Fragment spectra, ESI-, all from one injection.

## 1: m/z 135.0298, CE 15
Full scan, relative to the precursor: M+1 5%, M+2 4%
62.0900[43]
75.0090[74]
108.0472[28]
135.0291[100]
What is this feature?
The ion is C4H7O5-. Observed at 44 s.
Annotated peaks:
75.0090 C2H3O3- (loss of C2H4O2)
135.0291 C4H7O5- (precursor)

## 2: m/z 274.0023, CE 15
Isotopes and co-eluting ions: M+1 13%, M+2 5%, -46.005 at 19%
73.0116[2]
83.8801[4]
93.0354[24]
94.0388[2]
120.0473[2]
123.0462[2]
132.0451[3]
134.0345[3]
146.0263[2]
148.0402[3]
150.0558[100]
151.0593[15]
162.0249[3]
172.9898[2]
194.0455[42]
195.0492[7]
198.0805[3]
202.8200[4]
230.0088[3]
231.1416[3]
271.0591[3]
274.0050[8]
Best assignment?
The ion is C9H8NO7S-. Class: Carboxylic acids and derivatives. Observed at 102 s.
Annotated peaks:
93.0354 C6H5O-
150.0558 C8H8NO2-
194.0455 C9H8NO4- (loss of SO3)
274.0050 C9H8NO7S- (precursor)

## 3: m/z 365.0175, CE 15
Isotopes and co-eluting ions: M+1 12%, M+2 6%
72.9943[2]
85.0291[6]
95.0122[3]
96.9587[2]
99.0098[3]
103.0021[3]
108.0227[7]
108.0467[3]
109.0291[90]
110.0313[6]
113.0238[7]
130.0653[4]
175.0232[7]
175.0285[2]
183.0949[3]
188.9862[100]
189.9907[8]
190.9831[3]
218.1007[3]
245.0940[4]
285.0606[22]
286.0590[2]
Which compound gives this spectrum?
Ion C12H13O11S-, likely [M-H]- of C12H14O11S; structure open. Class: Organooxygen compounds. Observed at 109 s.
Annotated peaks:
85.0291 C4H5O2-
109.0291 C6H5O2-
113.0238 C5H5O3-
175.0232 C10H7OS-
188.9862 C6H5O5S-
285.0606 C12H13O8- (loss of SO3)
Structure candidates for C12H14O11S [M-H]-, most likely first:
O=C(O)C1OC(Oc2ccccc2OS(=O)(=O)O)C(O)C(O)C1O (in silico) 16%
other 84%

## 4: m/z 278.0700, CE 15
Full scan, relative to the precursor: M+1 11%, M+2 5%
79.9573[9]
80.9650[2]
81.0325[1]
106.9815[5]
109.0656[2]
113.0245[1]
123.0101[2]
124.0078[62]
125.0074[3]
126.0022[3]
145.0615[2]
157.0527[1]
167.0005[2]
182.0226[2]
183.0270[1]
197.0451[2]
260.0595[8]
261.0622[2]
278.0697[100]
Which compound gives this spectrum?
Ion C10H16NO6S-, likely [M-H]- of C10H17NO6S; structure open. Observed at 112 s.
Annotated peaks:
106.9815 C2H3O3S-
124.0078 C2H6NO3S-
125.0074 C6H5OS-
126.0022 C5H4NOS-
260.0595 C10H14NO5S- (loss of H2O)
278.0697 C10H16NO6S- (precursor)

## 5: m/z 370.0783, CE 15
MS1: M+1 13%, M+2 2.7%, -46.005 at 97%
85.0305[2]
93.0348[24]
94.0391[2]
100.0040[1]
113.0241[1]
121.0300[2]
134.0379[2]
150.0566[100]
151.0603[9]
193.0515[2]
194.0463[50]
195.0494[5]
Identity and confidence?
The ion is C15H16NO10-. Class: Carboxylic acids and derivatives. Observed at 120 s.
Annotated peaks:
93.0348 C6H5O-
150.0566 C8H8NO2-
194.0463 C9H8NO4-

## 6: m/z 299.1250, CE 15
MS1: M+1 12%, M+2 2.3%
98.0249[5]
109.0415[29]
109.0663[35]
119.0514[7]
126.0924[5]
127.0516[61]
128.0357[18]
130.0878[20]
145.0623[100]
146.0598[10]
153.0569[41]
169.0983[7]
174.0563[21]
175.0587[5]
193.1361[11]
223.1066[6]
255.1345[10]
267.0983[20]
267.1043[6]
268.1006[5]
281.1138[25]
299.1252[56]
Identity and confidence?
Ion C13H19N2O6-, likely [M-H]- of C13H20N2O6; structure open. Observed at 122 s.
Annotated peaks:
98.0249 C4H4NO2-
109.0415 C5H5N2O-
109.0663 C7H9O-
119.0514 C8H7O-
126.0924 C7H12NO-
127.0516 C5H7N2O2-
128.0357 C5H6NO3-
130.0878 C6H12NO2-
145.0623 C5H9N2O3-
153.0569 C8H9O3-
169.0983 C8H13N2O2-
174.0563 C10H8NO2-
193.1361 C11H17N2O-
255.1345 C12H19N2O4- (loss of CO2)
267.0983 C12H15N2O5- (loss of CH4O)
281.1138 C13H17N2O5- (loss of H2O)
299.1252 C13H19N2O6- (precursor)

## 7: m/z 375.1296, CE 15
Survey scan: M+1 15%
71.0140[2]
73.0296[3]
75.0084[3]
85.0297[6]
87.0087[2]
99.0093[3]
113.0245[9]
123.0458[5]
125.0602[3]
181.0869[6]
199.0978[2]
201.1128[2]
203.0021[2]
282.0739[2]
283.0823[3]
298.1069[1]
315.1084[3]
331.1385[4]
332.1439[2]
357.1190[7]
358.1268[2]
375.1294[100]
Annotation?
The ion is C16H23O10-. Observed at 124 s.
Annotated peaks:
71.0140 C3H3O2-
73.0296 C3H5O2-
75.0084 C2H3O3-
85.0297 C4H5O2-
87.0087 C3H3O3-
99.0093 C4H3O3-
113.0245 C5H5O3-
123.0458 C7H7O2-
125.0602 C7H9O2-
181.0869 C10H13O3-
199.0978 C10H15O4-
201.1128 C10H17O4-
283.0823 C13H15O7- (loss of C3H8O3)
315.1084 C14H19O8- (loss of C2H4O2)
331.1385 C15H23O8- (loss of CO2)
357.1190 C16H21O9- (loss of H2O)
375.1294 C16H23O10- (precursor)

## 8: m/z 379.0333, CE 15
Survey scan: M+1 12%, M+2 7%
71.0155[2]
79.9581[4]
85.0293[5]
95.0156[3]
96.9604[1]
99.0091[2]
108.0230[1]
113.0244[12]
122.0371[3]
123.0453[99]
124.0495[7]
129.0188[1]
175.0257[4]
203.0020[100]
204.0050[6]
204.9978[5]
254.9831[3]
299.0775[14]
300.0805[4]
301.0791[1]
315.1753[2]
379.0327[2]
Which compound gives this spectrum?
Ion C13H15O11S-, likely [M-H]- of C13H16O11S; structure open. Observed at 130 s.
Annotated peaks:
85.0293 C4H5O2-
113.0244 C5H5O3-
123.0453 C7H7O2-
175.0257 C6H7O6-
203.0020 C7H7O5S-
299.0775 C13H15O8- (loss of SO3)
379.0327 C13H15O11S- (precursor)

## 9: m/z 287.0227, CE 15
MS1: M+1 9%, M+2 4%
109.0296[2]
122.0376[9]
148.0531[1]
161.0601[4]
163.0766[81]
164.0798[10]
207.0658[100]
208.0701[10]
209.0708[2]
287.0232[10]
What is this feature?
Ion C11H11O7S-, likely [M-H]- of C11H12O7S; structure open. Observed at 149 s.
Annotated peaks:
163.0766 C10H11O2-
207.0658 C11H11O4- (loss of SO3)
287.0232 C11H11O7S- (precursor)
Structure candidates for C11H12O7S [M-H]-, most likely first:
O=C1CCC(Cc2ccc(OS(=O)(=O)O)c(O)c2)O1 21%
O=C1CCC(Cc2ccc(O)c(OS(=O)(=O)O)c2)O1 12%
other 67%

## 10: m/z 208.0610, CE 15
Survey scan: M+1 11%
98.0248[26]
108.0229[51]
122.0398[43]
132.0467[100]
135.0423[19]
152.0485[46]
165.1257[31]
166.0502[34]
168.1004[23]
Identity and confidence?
Tentative composition C10H10NO4-. Observed at 165 s.
Annotated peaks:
98.0248 C4H4NO2-
132.0467 C8H6NO- (loss of C2H4O3)
166.0502 C8H8NO3- (loss of C2H2O)

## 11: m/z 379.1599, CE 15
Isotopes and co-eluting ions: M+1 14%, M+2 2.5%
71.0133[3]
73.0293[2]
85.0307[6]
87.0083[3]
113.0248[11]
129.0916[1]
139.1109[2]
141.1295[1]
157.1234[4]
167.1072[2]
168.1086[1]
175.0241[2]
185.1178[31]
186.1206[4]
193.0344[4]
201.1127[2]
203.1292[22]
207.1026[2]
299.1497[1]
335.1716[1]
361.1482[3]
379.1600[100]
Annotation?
Ion C16H27O10-, likely [M-H]- of C16H28O10; structure open. Observed at 187 s.
Annotated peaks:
71.0133 C3H3O2-
73.0293 C3H5O2-
85.0307 C4H5O2-
87.0083 C3H3O3-
113.0248 C5H5O3-
141.1295 C9H17O-
157.1234 C9H17O2-
167.1072 C10H15O2-
175.0241 C6H7O6-
185.1178 C10H17O3-
193.0344 C6H9O7-
201.1127 C10H17O4-
203.1292 C10H19O4-
207.1026 C12H15O3-
299.1497 C15H23O6- (loss of CH4O4)
361.1482 C16H25O9- (loss of H2O)
379.1600 C16H27O10- (precursor)

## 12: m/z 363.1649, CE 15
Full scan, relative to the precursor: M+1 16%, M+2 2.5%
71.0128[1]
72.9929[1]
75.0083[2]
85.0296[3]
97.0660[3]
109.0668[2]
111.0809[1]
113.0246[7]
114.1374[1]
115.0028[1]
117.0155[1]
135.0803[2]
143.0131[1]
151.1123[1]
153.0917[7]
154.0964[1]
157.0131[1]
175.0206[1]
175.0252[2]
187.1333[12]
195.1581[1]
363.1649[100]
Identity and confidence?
Ion C16H27O9-, likely [M-H]- of C16H28O9; structure open. Observed at 203 s.
Annotated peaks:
71.0128 C3H3O2-
72.9929 C2HO3-
75.0083 C2H3O3-
85.0296 C4H5O2-
97.0660 C6H9O-
109.0668 C7H9O-
111.0809 C7H11O-
113.0246 C5H5O3-
115.0028 C4H3O4-
135.0803 C9H11O-
151.1123 C10H15O-
153.0917 C9H13O2-
157.0131 C6H5O5-
175.0252 C6H7O6-
187.1333 C10H19O3-
363.1649 C16H27O9- (precursor)

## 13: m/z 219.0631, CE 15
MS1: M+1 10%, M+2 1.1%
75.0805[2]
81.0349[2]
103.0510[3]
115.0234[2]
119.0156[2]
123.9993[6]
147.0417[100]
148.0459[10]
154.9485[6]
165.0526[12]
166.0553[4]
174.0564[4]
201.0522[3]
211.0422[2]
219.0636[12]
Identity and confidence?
The ion is C10H12NaO4-. This ion alone may not settle the call. Observed at 216 s.
Annotated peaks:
147.0417 C7H8NaO2- (loss of C3H4O2)
165.0526 C7H10NaO3- (loss of C3H2O)
219.0636 C10H12NaO4- (precursor)

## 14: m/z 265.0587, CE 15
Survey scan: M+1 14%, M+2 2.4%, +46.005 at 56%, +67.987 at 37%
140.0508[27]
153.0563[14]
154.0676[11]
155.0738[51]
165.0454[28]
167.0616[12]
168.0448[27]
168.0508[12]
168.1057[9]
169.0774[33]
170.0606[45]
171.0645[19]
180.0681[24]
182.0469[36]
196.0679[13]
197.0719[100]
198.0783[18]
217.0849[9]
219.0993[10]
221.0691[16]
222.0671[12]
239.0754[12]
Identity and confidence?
Ion C13H10N2NaO3-, likely [M+Na-2H]- of C13H12N2O3; structure open. This ion alone may not settle the call. Observed at 225 s.
Annotated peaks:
140.0508 C10H6N-
154.0676 C11H8N-
167.0616 C11H7N2- (loss of C2H3NaO3)
168.0448 C11H6NO- (loss of C2H4NNaO2)
169.0774 C11H9N2- (loss of C2HNaO3)
170.0606 C11H8NO- (loss of C2H2NNaO2)
197.0719 C12H9N2O- (loss of CHNaO2)
221.0691 C12H10N2NaO- (loss of CO2)

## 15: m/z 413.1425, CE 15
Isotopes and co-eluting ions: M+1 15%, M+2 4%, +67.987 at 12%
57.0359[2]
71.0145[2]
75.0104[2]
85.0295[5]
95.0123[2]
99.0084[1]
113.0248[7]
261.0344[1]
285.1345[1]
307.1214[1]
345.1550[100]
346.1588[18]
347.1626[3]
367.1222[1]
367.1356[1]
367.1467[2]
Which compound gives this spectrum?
The ion is C17H26NaO10-. This ion alone may not settle the call. Observed at 295 s.
Annotated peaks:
85.0295 C4H5O2-
113.0248 C5H5O3-

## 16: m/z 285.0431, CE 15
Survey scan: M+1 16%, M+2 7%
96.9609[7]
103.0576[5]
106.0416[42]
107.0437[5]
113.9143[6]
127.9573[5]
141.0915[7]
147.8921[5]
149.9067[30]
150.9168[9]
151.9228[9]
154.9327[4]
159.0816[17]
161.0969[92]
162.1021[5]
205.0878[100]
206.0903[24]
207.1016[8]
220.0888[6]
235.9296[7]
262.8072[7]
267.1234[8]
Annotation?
Ion C12H13O6S-, likely [M-H]- of C12H14O6S; structure open. Observed at 323 s.
Annotated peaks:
96.9609 HO4S-
159.0816 C11H11O-
161.0969 C11H13O-
205.0878 C12H13O3- (loss of SO3)
Structure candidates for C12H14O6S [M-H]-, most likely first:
CC(C)=CCc1cc(C(=O)O)ccc1OS(=O)(=O)O (in silico) 17%
other 83%

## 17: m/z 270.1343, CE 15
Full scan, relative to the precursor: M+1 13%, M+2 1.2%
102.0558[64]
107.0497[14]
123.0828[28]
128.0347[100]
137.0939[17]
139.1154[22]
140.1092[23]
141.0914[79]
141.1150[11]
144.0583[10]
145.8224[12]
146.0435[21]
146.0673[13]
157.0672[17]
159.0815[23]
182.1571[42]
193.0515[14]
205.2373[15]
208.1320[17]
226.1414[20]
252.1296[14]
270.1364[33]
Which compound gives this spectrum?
Tentative composition C13H20NO5-. Observed at 361 s.
Annotated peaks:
102.0558 C4H8NO2-
107.0497 C7H7O-
123.0828 C8H11O-
128.0347 C5H6NO3-
140.1092 C8H14NO-
141.0914 C8H13O2-
157.0672 C11H9O-
159.0815 C11H11O-
193.0515 C10H9O4- (loss of C3H11NO)
270.1364 C13H20NO5- (precursor)

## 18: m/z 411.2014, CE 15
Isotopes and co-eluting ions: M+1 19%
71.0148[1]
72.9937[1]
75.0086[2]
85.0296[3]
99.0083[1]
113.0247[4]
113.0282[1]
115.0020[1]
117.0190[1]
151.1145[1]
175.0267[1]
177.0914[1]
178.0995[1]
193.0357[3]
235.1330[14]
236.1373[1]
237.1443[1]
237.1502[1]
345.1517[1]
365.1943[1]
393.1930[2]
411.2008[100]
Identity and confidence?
The ion is C21H31O8-. Observed at 368 s.
Annotated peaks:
71.0148 C3H3O2-
72.9937 C2HO3-
75.0086 C2H3O3-
85.0296 C4H5O2-
99.0083 C4H3O3-
113.0247 C5H5O3-
117.0190 C4H5O4-
177.0914 C11H13O2-
193.0357 C6H9O7-
235.1330 C14H19O3-
237.1502 C14H21O3-
365.1943 C20H29O6- (loss of CH2O2)
393.1930 C21H29O7- (loss of H2O)
411.2008 C21H31O8- (precursor)

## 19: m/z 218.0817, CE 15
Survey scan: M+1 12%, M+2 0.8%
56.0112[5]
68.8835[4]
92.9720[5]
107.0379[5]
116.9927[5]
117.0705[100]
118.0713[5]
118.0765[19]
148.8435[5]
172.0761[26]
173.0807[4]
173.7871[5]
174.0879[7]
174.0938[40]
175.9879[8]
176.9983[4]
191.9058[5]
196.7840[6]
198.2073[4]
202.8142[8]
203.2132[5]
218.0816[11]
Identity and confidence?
The ion is C12H12NO3-. Observed at 376 s.
Annotated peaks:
117.0705 C9H9-
172.0761 C11H10NO- (loss of CH2O2)
174.0938 C11H12NO- (loss of CO2)
218.0816 C12H12NO3- (precursor)

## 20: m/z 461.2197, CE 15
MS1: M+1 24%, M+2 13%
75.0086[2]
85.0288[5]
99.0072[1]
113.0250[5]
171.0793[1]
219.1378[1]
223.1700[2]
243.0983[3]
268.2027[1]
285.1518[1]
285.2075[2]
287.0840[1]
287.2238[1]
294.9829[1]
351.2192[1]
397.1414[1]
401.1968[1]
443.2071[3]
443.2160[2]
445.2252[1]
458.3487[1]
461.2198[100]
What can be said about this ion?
The ion is C25H33O8-. Observed at 406 s.
Annotated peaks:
75.0086 C2H3O3-
85.0288 C4H5O2-
113.0250 C5H5O3-
219.1378 C14H19O2-
223.1700 C14H23O2-
285.1518 C18H21O3-
401.1968 C23H29O6- (loss of C2H4O2)
443.2071 C25H31O7- (loss of H2O)
461.2198 C25H33O8- (precursor)

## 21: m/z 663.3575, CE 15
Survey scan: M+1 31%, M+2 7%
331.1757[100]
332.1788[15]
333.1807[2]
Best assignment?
The ion is C32H55O14-. This ion alone may not settle the call. Observed at 414 s.
Annotated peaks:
331.1757 C16H27O7-

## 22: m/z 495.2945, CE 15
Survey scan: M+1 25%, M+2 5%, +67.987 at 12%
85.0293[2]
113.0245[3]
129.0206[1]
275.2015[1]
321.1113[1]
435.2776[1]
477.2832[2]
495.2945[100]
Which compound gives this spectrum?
Ion C27H43O8-, likely [M-H]- of C27H44O8; structure open. Class: Steroids and steroid derivatives. Observed at 437 s.
Annotated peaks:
85.0293 C4H5O2-
113.0245 C5H5O3-
129.0206 C5H5O4-
275.2015 C18H27O2-
435.2776 C25H39O6- (loss of C2H4O2)
477.2832 C27H41O7- (loss of H2O)
495.2945 C27H43O8- (precursor)
Structure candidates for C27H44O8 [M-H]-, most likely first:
Pregnanediol glucuronide, CC(O)C1CCC2C3CCC4CC(OC5OC(C(=O)O)C(O)C(O)C5O)CCC4(C)C3CCC12C 39%
CC1CC2CC(OC3OC(C(=O)O)C(O)C(O)C3O)CCC2(C)C2CCC3(C)C(CCC3(C)O)C12 18%
CC(O)C1CCC2C3CCC4CC(OC5C(O)OC(C(=O)O)C(O)C5O)CCC4(C)C3CCC12C 12%
other 31%

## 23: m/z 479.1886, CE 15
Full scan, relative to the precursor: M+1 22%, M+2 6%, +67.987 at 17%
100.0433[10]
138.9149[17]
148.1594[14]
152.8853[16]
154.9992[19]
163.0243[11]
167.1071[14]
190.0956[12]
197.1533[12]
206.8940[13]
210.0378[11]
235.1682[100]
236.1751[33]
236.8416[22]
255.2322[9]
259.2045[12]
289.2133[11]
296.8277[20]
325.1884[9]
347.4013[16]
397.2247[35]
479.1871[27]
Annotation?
No annotation. Observed at 479 s.

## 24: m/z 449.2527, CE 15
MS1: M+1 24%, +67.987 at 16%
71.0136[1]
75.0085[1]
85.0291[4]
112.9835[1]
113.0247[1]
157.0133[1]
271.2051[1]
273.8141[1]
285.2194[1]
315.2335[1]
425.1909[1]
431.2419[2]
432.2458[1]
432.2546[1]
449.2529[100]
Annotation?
Tentative composition C25H37O7-. Observed at 502 s.
Annotated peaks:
71.0136 C3H3O2-
75.0085 C2H3O3-
85.0291 C4H5O2-
113.0247 C5H5O3-
157.0133 C6H5O5-
271.2051 C19H27O-
315.2335 C21H31O2-
431.2419 C25H35O6- (loss of H2O)
449.2529 C25H37O7- (precursor)

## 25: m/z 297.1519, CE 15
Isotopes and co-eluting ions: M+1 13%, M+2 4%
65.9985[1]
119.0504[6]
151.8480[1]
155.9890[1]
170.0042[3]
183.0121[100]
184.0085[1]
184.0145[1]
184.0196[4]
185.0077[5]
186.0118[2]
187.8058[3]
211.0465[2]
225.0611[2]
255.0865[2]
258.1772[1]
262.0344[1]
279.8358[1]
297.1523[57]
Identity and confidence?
Ion C16H25O3S-, likely [M-H]- of C16H26O3S; structure open. Class: Benzene and substituted derivatives. Observed at 619 s.
Annotated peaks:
119.0504 C8H7O-
183.0121 C8H7O3S-
297.1523 C16H25O3S- (precursor)
Structure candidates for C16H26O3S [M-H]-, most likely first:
4-decan-3-ylbenzenesulfonic acid, CCCCCCCC(CC)c1ccc(S(=O)(=O)O)cc1 18%
4-decan-2-ylbenzenesulfonic acid, CCCCCCCCC(C)c1ccc(S(=O)(=O)O)cc1 7%
4-decylbenzenesulfonic acid, CCCCCCCCCCc1ccc(S(=O)(=O)O)cc1 5%
4-decan-5-ylbenzenesulfonic acid, CCCCCC(CCCC)c1ccc(S(=O)(=O)O)cc1 4%
C10-LAS, CCCCCCC(CCC)c1ccc(S(=O)(=O)O)cc1 4%
other 62%

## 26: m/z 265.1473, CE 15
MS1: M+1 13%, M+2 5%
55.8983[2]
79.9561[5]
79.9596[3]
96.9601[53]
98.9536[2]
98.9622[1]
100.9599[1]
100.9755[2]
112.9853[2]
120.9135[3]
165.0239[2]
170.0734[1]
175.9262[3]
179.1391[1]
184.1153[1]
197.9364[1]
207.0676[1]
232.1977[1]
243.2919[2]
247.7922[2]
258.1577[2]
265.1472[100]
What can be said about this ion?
Ion C12H25O4S-, likely [M-H]- of C12H26O4S; structure open. Class: Organic sulfuric acids and derivatives. Observed at 623 s.
Annotated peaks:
96.9601 HO4S-
165.0239 C5H9O4S-
265.1472 C12H25O4S- (precursor)
Structure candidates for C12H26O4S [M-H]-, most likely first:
Dodecyl sulfate, CCCCCCCCCCCCOS(=O)(=O)O 24%
2-butyloctyl hydrogen sulfate, CCCCCCC(CCCC)COS(=O)(=O)O 5%
7-methylundecyl hydrogen sulfate, CCCCC(C)CCCCCCOS(=O)(=O)O 4%
other 67%

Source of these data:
MS platform: Waters SYNAPT G2-S
